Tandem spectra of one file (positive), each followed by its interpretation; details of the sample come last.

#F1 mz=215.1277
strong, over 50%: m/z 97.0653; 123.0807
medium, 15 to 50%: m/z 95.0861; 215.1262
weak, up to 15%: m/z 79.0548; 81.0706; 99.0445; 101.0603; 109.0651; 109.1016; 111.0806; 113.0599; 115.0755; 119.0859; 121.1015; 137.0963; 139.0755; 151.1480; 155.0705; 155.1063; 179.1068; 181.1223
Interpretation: Composition C11H19O4+; not identified further. Confidence 0.96. RT = 7.4 min.
Annotated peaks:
- 215.1262: precursor
- 155.1063: C9H15O2+
- 139.0755: C8H11O2+
- 119.0859: C9H11+
- 111.0806: C7H11O+
- 109.1016: C8H13+
- 109.0651: C7H9O+
- 101.0603: C5H9O2+
- 99.0445: C5H7O2+
- 97.0653: C6H9O+
- 95.0861: C7H11+

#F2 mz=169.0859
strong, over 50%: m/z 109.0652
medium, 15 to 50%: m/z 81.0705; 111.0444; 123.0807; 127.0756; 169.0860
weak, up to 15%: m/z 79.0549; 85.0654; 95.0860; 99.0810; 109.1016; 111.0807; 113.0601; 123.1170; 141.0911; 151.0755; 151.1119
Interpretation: Composition C9H13O3+; not identified further. Confidence 1.00. RT = 7.4 min.
Annotated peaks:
- 169.0860: precursor
- 151.0755: C9H11O2+
- 127.0756: C7H11O2+
- 111.0444: C6H7O2+
- 109.0652: C7H9O+
- 99.0810: C6H11O+
- 95.0860: C7H11+
- 81.0705: C6H9+
- 79.0549: C6H7+

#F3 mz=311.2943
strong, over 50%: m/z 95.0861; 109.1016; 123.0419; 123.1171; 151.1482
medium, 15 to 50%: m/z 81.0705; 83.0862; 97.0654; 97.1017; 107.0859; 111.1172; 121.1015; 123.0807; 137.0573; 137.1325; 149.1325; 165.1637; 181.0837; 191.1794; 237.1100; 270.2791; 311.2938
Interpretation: Composition C20H39O2+; not identified further. Confidence 0.99. RT = 7.4 min.
Annotated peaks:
- 311.2938: precursor
- 165.1637: C12H21+
- 151.1482: C11H19+
- 149.1325: C11H17+
- 137.1325: C10H17+
- 111.1172: C8H15+
- 109.1016: C8H13+
- 107.0859: C8H11+
- 97.1017: C7H13+
- 97.0654: C6H9O+
- 95.0861: C7H11+
- 83.0862: C6H11+
- 81.0705: C6H9+

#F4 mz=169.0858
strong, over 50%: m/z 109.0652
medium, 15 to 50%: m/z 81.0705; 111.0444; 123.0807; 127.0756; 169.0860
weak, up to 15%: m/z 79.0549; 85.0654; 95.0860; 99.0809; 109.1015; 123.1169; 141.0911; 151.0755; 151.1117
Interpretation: Composition C9H13O3+; not identified further. Confidence 1.00. RT = 7.5 min.
Annotated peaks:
- 169.0860: precursor
- 151.0755: C9H11O2+
- 127.0756: C7H11O2+
- 111.0444: C6H7O2+
- 109.0652: C7H9O+
- 99.0809: C6H11O+
- 95.0860: C7H11+
- 81.0705: C6H9+
- 79.0549: C6H7+

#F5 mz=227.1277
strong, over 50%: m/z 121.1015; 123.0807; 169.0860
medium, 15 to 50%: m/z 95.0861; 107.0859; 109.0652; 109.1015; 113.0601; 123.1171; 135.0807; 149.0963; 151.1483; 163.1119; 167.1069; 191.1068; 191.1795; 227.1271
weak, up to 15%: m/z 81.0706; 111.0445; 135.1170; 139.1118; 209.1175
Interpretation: Composition C12H19O4+; not identified further. Confidence 1.00. RT = 7.5 min.
Annotated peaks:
- 227.1271: precursor
- 209.1175: C12H17O3+
- 191.1068: C12H15O2+
- 169.0860: C9H13O3+
- 167.1069: C10H15O2+
- 163.1119: C11H15O+
- 149.0963: C10H13O+
- 139.1118: C9H15O+
- 135.1170: C10H15+
- 135.0807: C9H11O+
- 113.0601: C6H9O2+
- 111.0445: C6H7O2+
- 109.1015: C8H13+
- 109.0652: C7H9O+
- 107.0859: C8H11+
- 95.0861: C7H11+
- 81.0706: C6H9+

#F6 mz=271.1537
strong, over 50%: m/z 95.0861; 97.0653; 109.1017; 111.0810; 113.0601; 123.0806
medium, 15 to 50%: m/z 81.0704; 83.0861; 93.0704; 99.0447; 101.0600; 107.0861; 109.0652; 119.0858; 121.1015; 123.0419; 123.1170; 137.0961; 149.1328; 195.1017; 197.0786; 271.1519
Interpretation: Likely formula C14H22O5 ([M+H]+, ion C14H23O5+). Confidence 0.78. RT = 7.4 min.
Annotated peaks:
- 271.1519: precursor
- 195.1017: C11H15O3+
- 149.1328: C11H17+
- 119.0858: C9H11+
- 113.0601: C6H9O2+
- 111.0810: C7H11O+
- 109.1017: C8H13+
- 109.0652: C7H9O+
- 107.0861: C8H11+
- 101.0600: C5H9O2+
- 99.0447: C5H7O2+
- 97.0653: C6H9O+
- 95.0861: C7H11+
- 93.0704: C7H9+
- 83.0861: C6H11+
- 81.0704: C6H9+

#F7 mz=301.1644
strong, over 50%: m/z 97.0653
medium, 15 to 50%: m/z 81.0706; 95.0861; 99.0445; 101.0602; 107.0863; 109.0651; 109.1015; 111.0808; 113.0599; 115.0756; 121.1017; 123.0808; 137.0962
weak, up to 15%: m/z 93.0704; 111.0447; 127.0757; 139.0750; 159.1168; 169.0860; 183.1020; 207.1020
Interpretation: Composition C15H25O6+; not identified further. Confidence 0.92. RT = 7.5 min.
Annotated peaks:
- 207.1020: C12H15O3+
- 183.1020: C10H15O3+
- 169.0860: C9H13O3+
- 159.1168: C12H15+
- 139.0750: C8H11O2+
- 127.0757: C7H11O2+
- 115.0756: C6H11O2+
- 113.0599: C6H9O2+
- 111.0808: C7H11O+
- 111.0447: C6H7O2+
- 109.1015: C8H13+
- 109.0651: C7H9O+
- 107.0863: C8H11+
- 101.0602: C5H9O2+
- 99.0445: C5H7O2+
- 97.0653: C6H9O+
- 95.0861: C7H11+
- 93.0704: C7H9+
- 81.0706: C6H9+

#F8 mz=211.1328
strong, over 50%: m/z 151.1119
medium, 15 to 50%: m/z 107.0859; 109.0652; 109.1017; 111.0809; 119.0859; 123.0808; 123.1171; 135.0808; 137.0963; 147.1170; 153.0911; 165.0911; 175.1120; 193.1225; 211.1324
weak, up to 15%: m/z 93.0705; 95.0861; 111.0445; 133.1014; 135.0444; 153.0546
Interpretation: Likely formula C12H18O3 ([M+H]+, ion C12H19O3+). Confidence 0.84. RT = 7.3 min.
Annotated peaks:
- 211.1324: precursor
- 193.1225: C12H17O2+
- 175.1120: C12H15O+
- 165.0911: C10H13O2+
- 153.0911: C9H13O2+
- 153.0546: C8H9O3+
- 151.1119: C10H15O+
- 147.1170: C11H15+
- 135.0808: C9H11O+
- 133.1014: C10H13+
- 119.0859: C9H11+
- 111.0809: C7H11O+
- 111.0445: C6H7O2+
- 109.1017: C8H13+
- 109.0652: C7H9O+
- 107.0859: C8H11+
- 95.0861: C7H11+
- 93.0705: C7H9+

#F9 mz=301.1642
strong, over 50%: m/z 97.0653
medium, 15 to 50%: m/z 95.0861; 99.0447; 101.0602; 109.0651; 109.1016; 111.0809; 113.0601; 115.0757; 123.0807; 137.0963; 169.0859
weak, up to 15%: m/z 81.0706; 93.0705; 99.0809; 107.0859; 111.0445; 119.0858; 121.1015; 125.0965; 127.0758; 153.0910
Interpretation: Composition C15H25O6+; not identified further. Confidence 0.92. RT = 7.4 min.
Annotated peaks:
- 169.0859: C9H13O3+
- 153.0910: C9H13O2+
- 127.0758: C7H11O2+
- 125.0965: C8H13O+
- 119.0858: C9H11+
- 115.0757: C6H11O2+
- 113.0601: C6H9O2+
- 111.0809: C7H11O+
- 111.0445: C6H7O2+
- 109.1016: C8H13+
- 109.0651: C7H9O+
- 107.0859: C8H11+
- 101.0602: C5H9O2+
- 99.0809: C6H11O+
- 99.0447: C5H7O2+
- 97.0653: C6H9O+
- 95.0861: C7H11+
- 93.0705: C7H9+
- 81.0706: C6H9+

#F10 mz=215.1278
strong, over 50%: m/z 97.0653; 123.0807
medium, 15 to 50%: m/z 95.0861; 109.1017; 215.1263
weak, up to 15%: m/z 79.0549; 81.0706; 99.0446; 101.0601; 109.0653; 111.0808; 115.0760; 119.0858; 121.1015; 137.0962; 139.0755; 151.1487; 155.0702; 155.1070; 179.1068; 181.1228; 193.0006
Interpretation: Composition C11H19O4+; not identified further. Confidence 0.96. RT = 7.5 min.
Annotated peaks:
- 215.1263: precursor
- 155.1070: C9H15O2+
- 155.0702: C8H11O3+
- 119.0858: C9H11+
- 115.0760: C6H11O2+
- 111.0808: C7H11O+
- 109.1017: C8H13+
- 109.0653: C7H9O+
- 99.0446: C5H7O2+
- 97.0653: C6H9O+
- 95.0861: C7H11+
- 81.0706: C6H9+
- 79.0549: C6H7+

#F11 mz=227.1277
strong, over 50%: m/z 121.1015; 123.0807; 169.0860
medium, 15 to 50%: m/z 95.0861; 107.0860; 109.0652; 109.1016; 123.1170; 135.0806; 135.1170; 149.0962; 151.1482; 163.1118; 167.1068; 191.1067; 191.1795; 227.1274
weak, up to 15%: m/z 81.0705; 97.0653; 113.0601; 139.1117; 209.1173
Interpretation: Composition C12H19O4+; not identified further. Confidence 0.99. RT = 7.4 min.
Annotated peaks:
- 227.1274: precursor
- 209.1173: C12H17O3+
- 191.1067: C12H15O2+
- 169.0860: C9H13O3+
- 167.1068: C10H15O2+
- 163.1118: C11H15O+
- 149.0962: C10H13O+
- 139.1117: C9H15O+
- 135.1170: C10H15+
- 135.0806: C9H11O+
- 113.0601: C6H9O2+
- 109.1016: C8H13+
- 109.0652: C7H9O+
- 107.0860: C8H11+
- 97.0653: C6H9O+
- 95.0861: C7H11+
- 81.0705: C6H9+

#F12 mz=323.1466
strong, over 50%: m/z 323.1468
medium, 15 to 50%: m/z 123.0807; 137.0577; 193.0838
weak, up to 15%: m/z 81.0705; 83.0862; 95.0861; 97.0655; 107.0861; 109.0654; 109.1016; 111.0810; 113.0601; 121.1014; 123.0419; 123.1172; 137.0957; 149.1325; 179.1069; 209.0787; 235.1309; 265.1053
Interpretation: Likely formula C15H24O6 ([M+Na]+, ion C15H24NaO6+). Confidence 0.90. RT = 7.5 min.
Annotated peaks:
- 323.1468: precursor
- 265.1053: C12H18NaO5+
- 235.1309: C12H20NaO3+
- 209.0787: C9H14NaO4+
- 193.0838: C9H14NaO3+
- 149.1325: C11H17+
- 113.0601: C6H9O2+
- 111.0810: C7H11O+
- 109.1016: C8H13+
- 109.0654: C7H9O+
- 107.0861: C8H11+
- 97.0655: C6H9O+
- 95.0861: C7H11+
- 83.0862: C6H11+
- 81.0705: C6H9+

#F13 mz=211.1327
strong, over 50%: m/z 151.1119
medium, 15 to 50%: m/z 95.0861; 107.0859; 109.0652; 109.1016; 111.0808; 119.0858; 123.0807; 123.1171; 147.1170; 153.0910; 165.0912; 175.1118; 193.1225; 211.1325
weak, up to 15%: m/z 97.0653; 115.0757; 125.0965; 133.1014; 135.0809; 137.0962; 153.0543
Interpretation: Likely formula C12H18O3 ([M+H]+, ion C12H19O3+). Confidence 0.84. RT = 7.4 min.
Annotated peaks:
- 211.1325: precursor
- 193.1225: C12H17O2+
- 175.1118: C12H15O+
- 165.0912: C10H13O2+
- 153.0910: C9H13O2+
- 153.0543: C8H9O3+
- 151.1119: C10H15O+
- 147.1170: C11H15+
- 135.0809: C9H11O+
- 133.1014: C10H13+
- 125.0965: C8H13O+
- 119.0858: C9H11+
- 115.0757: C6H11O2+
- 111.0808: C7H11O+
- 109.1016: C8H13+
- 109.0652: C7H9O+
- 107.0859: C8H11+
- 97.0653: C6H9O+
- 95.0861: C7H11+

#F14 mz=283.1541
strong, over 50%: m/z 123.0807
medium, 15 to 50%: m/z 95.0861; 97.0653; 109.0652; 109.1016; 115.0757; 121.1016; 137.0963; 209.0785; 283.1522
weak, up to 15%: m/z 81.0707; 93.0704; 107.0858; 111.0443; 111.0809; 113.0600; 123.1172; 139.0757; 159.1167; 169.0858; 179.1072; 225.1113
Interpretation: Likely formula C15H22O5 ([M+H]+, ion C15H23O5+). Confidence 0.77. RT = 7.4 min.
Candidates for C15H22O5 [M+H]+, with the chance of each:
- artemisinin, CC1CCC2C(C)C(=O)OC3OC4(C)CCC1C32OO4: 35%
- CC(C=CC1(O)C2(C)COC1(C)CC(O)C2)=CC(=O)O: 9%
- CC1CCC23OOC(C)(O2)C2OC3(C1)C(C)C(=O)C2C: 5%
- something else: 51%
Annotated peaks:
- 283.1522: precursor
- 169.0858: C9H13O3+
- 159.1167: C12H15+
- 139.0757: C8H11O2+
- 115.0757: C6H11O2+
- 113.0600: C6H9O2+
- 111.0809: C7H11O+
- 111.0443: C6H7O2+
- 109.1016: C8H13+
- 109.0652: C7H9O+
- 107.0858: C8H11+
- 97.0653: C6H9O+
- 95.0861: C7H11+
- 93.0704: C7H9+
- 81.0707: C6H9+

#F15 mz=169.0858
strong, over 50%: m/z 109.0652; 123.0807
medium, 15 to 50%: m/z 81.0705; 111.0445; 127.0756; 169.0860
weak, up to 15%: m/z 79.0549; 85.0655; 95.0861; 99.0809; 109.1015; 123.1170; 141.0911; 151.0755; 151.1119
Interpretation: Composition C9H13O3+; not identified further. Confidence 1.00. RT = 7.3 min.
Annotated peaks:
- 169.0860: precursor
- 151.0755: C9H11O2+
- 127.0756: C7H11O2+
- 111.0445: C6H7O2+
- 109.0652: C7H9O+
- 99.0809: C6H11O+
- 95.0861: C7H11+
- 81.0705: C6H9+
- 79.0549: C6H7+

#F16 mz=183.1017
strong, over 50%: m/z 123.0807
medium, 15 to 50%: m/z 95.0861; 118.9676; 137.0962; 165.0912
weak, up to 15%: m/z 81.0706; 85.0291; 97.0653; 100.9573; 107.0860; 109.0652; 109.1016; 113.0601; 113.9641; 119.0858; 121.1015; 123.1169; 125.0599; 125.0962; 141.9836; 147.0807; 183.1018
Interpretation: Likely formula C10H14O3 ([M+H]+, ion C10H15O3+). Confidence 0.84. RT = 7.4 min.
Annotated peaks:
- 183.1018: precursor
- 165.0912: C10H13O2+
- 147.0807: C10H11O+
- 125.0962: C8H13O+
- 125.0599: C7H9O2+
- 119.0858: C9H11+
- 113.0601: C6H9O2+
- 109.1016: C8H13+
- 109.0652: C7H9O+
- 107.0860: C8H11+
- 97.0653: C6H9O+
- 95.0861: C7H11+
- 85.0291: C4H5O2+
- 81.0706: C6H9+

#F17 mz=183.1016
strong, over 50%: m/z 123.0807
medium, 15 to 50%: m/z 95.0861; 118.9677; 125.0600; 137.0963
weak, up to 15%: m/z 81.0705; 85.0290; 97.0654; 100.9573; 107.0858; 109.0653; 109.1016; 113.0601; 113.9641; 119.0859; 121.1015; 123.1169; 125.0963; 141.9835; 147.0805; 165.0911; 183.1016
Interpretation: Likely formula C10H14O3 ([M+H]+, ion C10H15O3+). Confidence 0.84. RT = 7.5 min.
Annotated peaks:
- 183.1016: precursor
- 165.0911: C10H13O2+
- 147.0805: C10H11O+
- 125.0600: C7H9O2+
- 119.0859: C9H11+
- 113.0601: C6H9O2+
- 109.1016: C8H13+
- 109.0653: C7H9O+
- 107.0858: C8H11+
- 95.0861: C7H11+
- 85.0290: C4H5O2+

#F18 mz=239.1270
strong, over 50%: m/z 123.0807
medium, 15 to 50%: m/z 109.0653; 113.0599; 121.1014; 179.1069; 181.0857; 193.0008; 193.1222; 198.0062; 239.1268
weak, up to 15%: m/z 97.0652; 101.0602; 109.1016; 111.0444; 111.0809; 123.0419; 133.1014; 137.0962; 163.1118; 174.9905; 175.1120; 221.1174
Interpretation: Composition C13H19O4+; not identified further. Confidence 0.99. RT = 7.5 min.
Annotated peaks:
- 239.1268: precursor
- 221.1174: C13H17O3+
- 193.1222: C12H17O2+
- 181.0857: C10H13O3+
- 175.1120: C12H15O+
- 163.1118: C11H15O+
- 133.1014: C10H13+
- 113.0599: C6H9O2+
- 111.0809: C7H11O+
- 111.0444: C6H7O2+
- 109.1016: C8H13+
- 109.0653: C7H9O+
- 101.0602: C5H9O2+
- 97.0652: C6H9O+

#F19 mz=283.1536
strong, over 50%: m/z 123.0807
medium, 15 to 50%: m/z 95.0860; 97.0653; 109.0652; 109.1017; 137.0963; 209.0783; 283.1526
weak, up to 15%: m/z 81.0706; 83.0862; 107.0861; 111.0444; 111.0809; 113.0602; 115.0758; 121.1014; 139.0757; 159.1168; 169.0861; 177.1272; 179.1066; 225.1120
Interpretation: Likely formula C15H22O5 ([M+H]+, ion C15H23O5+). Confidence 0.77. RT = 7.5 min.
Annotated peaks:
- 283.1526: precursor
- 225.1120: C12H17O4+
- 177.1272: C12H17O+
- 169.0861: C9H13O3+
- 159.1168: C12H15+
- 139.0757: C8H11O2+
- 115.0758: C6H11O2+
- 113.0602: C6H9O2+
- 111.0809: C7H11O+
- 111.0444: C6H7O2+
- 109.1017: C8H13+
- 109.0652: C7H9O+
- 107.0861: C8H11+
- 97.0653: C6H9O+
- 95.0860: C7H11+
- 83.0862: C6H11+
- 81.0706: C6H9+

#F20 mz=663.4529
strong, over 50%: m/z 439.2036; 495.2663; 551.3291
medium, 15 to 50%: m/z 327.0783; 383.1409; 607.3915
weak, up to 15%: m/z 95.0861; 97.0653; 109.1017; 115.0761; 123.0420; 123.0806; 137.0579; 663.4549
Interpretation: C42H63O4P, [M+H]+: Tris(2,4-di-tert-butylphenyl)phosphate or an isomer (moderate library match). CC(C)(C)c1ccc(OP(=O)(Oc2ccc(C(C)(C)C)cc2C(C)(C)C)Oc2ccc(C(C)(C)C)cc2C(C)(C)C)c(C(C)(C)C)c1. Belongs to Organic acids and derivatives > Organic phosphoric acids and derivatives. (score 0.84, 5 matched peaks). RT = 7.5 min.
Annotated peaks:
- 663.4549: precursor
- 607.3915: C38H56O4P+
- 551.3291: C34H48O4P+
- 495.2663: C30H40O4P+
- 439.2036: C26H32O4P+
- 383.1409: C22H24O4P+

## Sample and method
Instrument: Q Exactive
Study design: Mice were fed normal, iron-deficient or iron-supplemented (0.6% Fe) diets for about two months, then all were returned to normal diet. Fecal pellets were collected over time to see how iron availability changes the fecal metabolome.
This injection: method: C18 reverse phase, ESI positive, Q Exactive, microflow; run type: blank
Project: 09182020 Mouse diet study microflow
